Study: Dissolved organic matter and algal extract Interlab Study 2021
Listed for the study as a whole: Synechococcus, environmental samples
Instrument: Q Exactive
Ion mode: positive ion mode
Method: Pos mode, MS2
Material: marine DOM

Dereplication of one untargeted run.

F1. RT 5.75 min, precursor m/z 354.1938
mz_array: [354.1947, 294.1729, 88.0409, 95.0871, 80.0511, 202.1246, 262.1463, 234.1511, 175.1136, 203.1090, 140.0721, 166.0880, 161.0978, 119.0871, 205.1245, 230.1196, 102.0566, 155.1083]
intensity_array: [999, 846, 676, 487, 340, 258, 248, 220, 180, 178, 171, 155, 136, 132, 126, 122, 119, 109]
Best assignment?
Likely formula C18H27NO6 ([M+H]+, ion C18H28NO6+). Confidence 0.97.
Peaks:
  80.0511 C5H6N+
  88.0409 C3H6NO2+
  95.0871 C7H11+
  102.0566 C4H8NO2+
  119.0871 C9H11+
  140.0721 C7H10NO2+
  155.1083 C9H15O2+
  161.0978 C11H13O+
  166.0880 C9H12NO2+
  175.1136 C12H15O+
  202.1246 C13H16NO+
  203.1090 C13H15O2+
  205.1245 C13H17O2+
  234.1511 C14H20NO2+
  262.1463 C15H20NO3+
  294.1729 C16H24NO4+
  354.1947 C18H28NO6+ (precursor)
Chance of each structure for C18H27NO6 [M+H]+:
  14% COC(=O)CC1C(C(C)=CC=CC(C)C(=O)OC)CNC1C(=O)OC (in silico)
  86% not listed

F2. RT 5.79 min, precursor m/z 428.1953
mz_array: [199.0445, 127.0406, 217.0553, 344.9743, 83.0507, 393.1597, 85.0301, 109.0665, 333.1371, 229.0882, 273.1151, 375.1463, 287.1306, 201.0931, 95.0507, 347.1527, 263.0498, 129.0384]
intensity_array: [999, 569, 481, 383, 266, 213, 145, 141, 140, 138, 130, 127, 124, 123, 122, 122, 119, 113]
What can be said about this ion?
Ion formula C20H30NO9+; adduct and structure open. Confidence 1.00.
Peaks:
  83.0507 C5H7O+
  85.0301 C4H5O2+
  95.0507 C6H7O+
  109.0665 C7H9O+
  127.0406 C6H7O3+
  201.0931 C13H13O2+
  229.0882 C14H13O3+
  287.1306 C17H19O4+
  333.1371 C18H21O6+
  347.1527 C19H23O6+
  375.1463 C20H23O7+
  393.1597 C20H25O8+

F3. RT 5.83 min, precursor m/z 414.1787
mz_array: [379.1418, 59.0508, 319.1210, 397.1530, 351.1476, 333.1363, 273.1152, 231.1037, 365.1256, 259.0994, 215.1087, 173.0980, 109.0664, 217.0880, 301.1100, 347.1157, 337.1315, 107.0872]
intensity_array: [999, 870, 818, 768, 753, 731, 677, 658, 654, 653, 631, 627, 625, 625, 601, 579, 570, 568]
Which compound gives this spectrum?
Ion formula C19H28NO9+; adduct and structure open. Confidence 1.00.
Peaks:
  59.0508 C3H7O+
  107.0872 C8H11+
  109.0664 C7H9O+
  173.0980 C12H13O+
  215.1087 C14H15O2+
  217.0880 C13H13O3+
  231.1037 C14H15O3+
  273.1152 C16H17O4+
  301.1100 C17H17O5+
  319.1210 C17H19O6+
  333.1363 C18H21O6+
  337.1315 C17H21O7+
  347.1157 C18H19O7+
  351.1476 C18H23O7+
  365.1256 C18H21O8+
  379.1418 C19H23O8+
  397.1530 C19H25O9+

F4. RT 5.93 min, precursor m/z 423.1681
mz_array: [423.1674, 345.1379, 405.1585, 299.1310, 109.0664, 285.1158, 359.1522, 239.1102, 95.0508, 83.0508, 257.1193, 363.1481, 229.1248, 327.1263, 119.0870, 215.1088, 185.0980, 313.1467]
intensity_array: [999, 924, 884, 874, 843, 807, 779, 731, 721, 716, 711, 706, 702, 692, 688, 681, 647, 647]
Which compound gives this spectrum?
Likely formula C21H26O9 ([M+H]+, ion C21H27O9+). Confidence 0.92.
Peaks:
  83.0508 C5H7O+
  95.0508 C6H7O+
  109.0664 C7H9O+
  119.0870 C9H11+
  185.0980 C13H13O+
  215.1088 C14H15O2+
  229.1248 C15H17O2+
  239.1102 C16H15O2+
  257.1193 C16H17O3+
  285.1158 C17H17O4+
  299.1310 C18H19O4+
  313.1467 C19H21O4+
  327.1263 C19H19O5+
  345.1379 C19H21O6+
  359.1522 C20H23O6+
  363.1481 C19H23O7+
  405.1585 C21H25O8+
  423.1674 C21H27O9+ (precursor)

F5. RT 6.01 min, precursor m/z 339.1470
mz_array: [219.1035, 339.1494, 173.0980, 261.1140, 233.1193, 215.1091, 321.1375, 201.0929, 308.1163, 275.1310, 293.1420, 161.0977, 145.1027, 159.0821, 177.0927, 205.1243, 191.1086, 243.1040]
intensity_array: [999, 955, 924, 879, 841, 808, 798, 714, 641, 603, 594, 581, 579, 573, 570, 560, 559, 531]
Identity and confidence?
Likely formula C17H22O7 ([M+H]+, ion C17H23O7+). Confidence 0.96.
Peaks:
  159.0821 C11H11O+
  161.0977 C11H13O+
  173.0980 C12H13O+
  177.0927 C11H13O2+
  191.1086 C12H15O2+
  201.0929 C13H13O2+
  205.1243 C13H17O2+
  215.1091 C14H15O2+
  219.1035 C13H15O3+
  233.1193 C14H17O3+
  243.1040 C15H15O3+
  261.1140 C15H17O4+
  275.1310 C16H19O4+
  293.1420 C16H21O5+
  321.1375 C17H21O6+
  339.1494 C17H23O7+ (precursor)

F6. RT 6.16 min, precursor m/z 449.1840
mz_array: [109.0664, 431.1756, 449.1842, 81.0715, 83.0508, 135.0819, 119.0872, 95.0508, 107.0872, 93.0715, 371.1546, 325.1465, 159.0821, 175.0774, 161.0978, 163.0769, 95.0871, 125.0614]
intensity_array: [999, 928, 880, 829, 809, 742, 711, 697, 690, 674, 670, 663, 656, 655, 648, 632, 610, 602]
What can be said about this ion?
Likely formula C23H28O9 ([M+H]+, ion C23H29O9+). Confidence 0.83.
Peaks:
  81.0715 C6H9+
  83.0508 C5H7O+
  93.0715 C7H9+
  95.0508 C6H7O+
  95.0871 C7H11+
  107.0872 C8H11+
  109.0664 C7H9O+
  119.0872 C9H11+
  125.0614 C7H9O2+
  159.0821 C11H11O+
  161.0978 C11H13O+
  163.0769 C10H11O2+
  175.0774 C11H11O2+
  325.1465 C20H21O4+
  371.1546 C21H23O6+
  431.1756 C23H27O8+
  449.1842 C23H29O9+ (precursor)

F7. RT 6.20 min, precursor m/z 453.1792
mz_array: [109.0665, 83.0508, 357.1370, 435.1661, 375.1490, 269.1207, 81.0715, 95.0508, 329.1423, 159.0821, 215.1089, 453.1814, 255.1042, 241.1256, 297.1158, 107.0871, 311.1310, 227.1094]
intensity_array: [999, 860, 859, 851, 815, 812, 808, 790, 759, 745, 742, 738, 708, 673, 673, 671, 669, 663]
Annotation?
Likely formula C22H28O10 ([M+H]+, ion C22H29O10+). Confidence 0.95.
Peaks:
  81.0715 C6H9+
  83.0508 C5H7O+
  95.0508 C6H7O+
  107.0871 C8H11+
  109.0665 C7H9O+
  159.0821 C11H11O+
  215.1089 C14H15O2+
  227.1094 C15H15O2+
  241.1256 C16H17O2+
  255.1042 C16H15O3+
  269.1207 C17H17O3+
  311.1310 C19H19O4+
  329.1423 C19H21O5+
  357.1370 C20H21O6+
  375.1490 C20H23O7+
  453.1814 C22H29O10+ (precursor)

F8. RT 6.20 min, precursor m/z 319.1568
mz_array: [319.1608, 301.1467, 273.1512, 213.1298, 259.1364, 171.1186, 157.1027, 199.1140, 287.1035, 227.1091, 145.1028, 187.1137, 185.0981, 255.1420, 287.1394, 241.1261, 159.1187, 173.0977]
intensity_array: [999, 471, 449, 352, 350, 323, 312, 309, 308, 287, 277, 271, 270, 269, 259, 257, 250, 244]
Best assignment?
Ion formula C18H23O5+; adduct and structure open. Confidence 1.00.
Peaks:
  157.1027 C12H13+
  159.1187 C12H15+
  171.1186 C13H15+
  173.0977 C12H13O+
  185.0981 C13H13O+
  187.1137 C13H15O+
  199.1140 C14H15O+
  213.1298 C15H17O+
  227.1091 C15H15O2+
  241.1261 C16H17O2+
  255.1420 C17H19O2+
  259.1364 C16H19O3+
  273.1512 C17H21O3+
  301.1467 C18H21O4+
  319.1608 C18H23O5+ (precursor)

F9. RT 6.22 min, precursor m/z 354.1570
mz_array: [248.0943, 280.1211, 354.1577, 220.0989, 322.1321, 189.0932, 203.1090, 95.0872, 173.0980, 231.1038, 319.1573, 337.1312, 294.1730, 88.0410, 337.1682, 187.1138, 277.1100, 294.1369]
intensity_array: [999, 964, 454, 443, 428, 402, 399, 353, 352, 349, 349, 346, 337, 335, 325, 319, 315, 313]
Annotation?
Ion formula C17H24NO7+; adduct and structure open. Confidence 0.92.
Peaks:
  88.0410 C3H6NO2+
  95.0872 C7H11+
  173.0980 C12H13O+
  187.1138 C13H15O+
  189.0932 C12H13O2+
  203.1090 C13H15O2+
  220.0989 C12H14NO3+
  231.1038 C14H15O3+
  248.0943 C13H14NO4+
  277.1100 C15H17O5+
  280.1211 C14H18NO5+
  294.1369 C15H20NO5+
  322.1321 C16H20NO6+
  337.1312 C17H21O7+
  354.1577 C17H24NO7+ (precursor)

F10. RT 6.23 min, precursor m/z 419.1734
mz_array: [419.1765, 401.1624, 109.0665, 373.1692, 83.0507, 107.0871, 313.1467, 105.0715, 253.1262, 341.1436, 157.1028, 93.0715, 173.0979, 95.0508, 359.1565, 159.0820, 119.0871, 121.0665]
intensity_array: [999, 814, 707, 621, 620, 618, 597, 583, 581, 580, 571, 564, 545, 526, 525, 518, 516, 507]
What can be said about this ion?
Ion formula C22H27O8+; adduct and structure open. Confidence 1.00.
Peaks:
  83.0507 C5H7O+
  93.0715 C7H9+
  95.0508 C6H7O+
  105.0715 C8H9+
  107.0871 C8H11+
  109.0665 C7H9O+
  119.0871 C9H11+
  121.0665 C8H9O+
  157.1028 C12H13+
  159.0820 C11H11O+
  173.0979 C12H13O+
  253.1262 C17H17O2+
  313.1467 C19H21O4+
  341.1436 C20H21O5+
  373.1692 C21H25O6+
  401.1624 C22H25O7+
  419.1765 C22H27O8+ (precursor)

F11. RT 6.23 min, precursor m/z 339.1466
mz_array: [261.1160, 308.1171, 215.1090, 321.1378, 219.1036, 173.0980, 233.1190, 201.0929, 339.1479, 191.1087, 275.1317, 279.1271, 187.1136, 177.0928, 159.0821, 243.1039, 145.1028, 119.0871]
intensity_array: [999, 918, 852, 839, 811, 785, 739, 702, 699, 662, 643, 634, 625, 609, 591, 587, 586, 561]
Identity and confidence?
Ion formula C17H23O7+; adduct and structure open. Confidence 1.00.
Peaks:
  119.0871 C9H11+
  159.0821 C11H11O+
  173.0980 C12H13O+
  177.0928 C11H13O2+
  187.1136 C13H15O+
  191.1087 C12H15O2+
  201.0929 C13H13O2+
  215.1090 C14H15O2+
  219.1036 C13H15O3+
  233.1190 C14H17O3+
  243.1039 C15H15O3+
  261.1160 C15H17O4+
  275.1317 C16H19O4+
  279.1271 C15H19O5+
  321.1378 C17H21O6+
  339.1479 C17H23O7+ (precursor)

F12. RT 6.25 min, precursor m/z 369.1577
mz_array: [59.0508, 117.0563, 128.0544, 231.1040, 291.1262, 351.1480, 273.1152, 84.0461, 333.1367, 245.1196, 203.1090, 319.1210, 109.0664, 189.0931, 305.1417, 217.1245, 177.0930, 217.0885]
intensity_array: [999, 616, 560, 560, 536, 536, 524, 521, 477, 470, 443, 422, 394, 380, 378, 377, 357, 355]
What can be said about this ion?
Likely formula C18H24O8 ([M+H]+, ion C18H25O8+). Confidence 0.91.
Peaks:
  59.0508 C3H7O+
  109.0664 C7H9O+
  117.0563 C5H9O3+
  177.0930 C11H13O2+
  189.0931 C12H13O2+
  203.1090 C13H15O2+
  217.0885 C13H13O3+
  217.1245 C14H17O2+
  231.1040 C14H15O3+
  245.1196 C15H17O3+
  273.1152 C16H17O4+
  291.1262 C16H19O5+
  305.1417 C17H21O5+
  319.1210 C17H19O6+
  333.1367 C18H21O6+
  351.1480 C18H23O7+
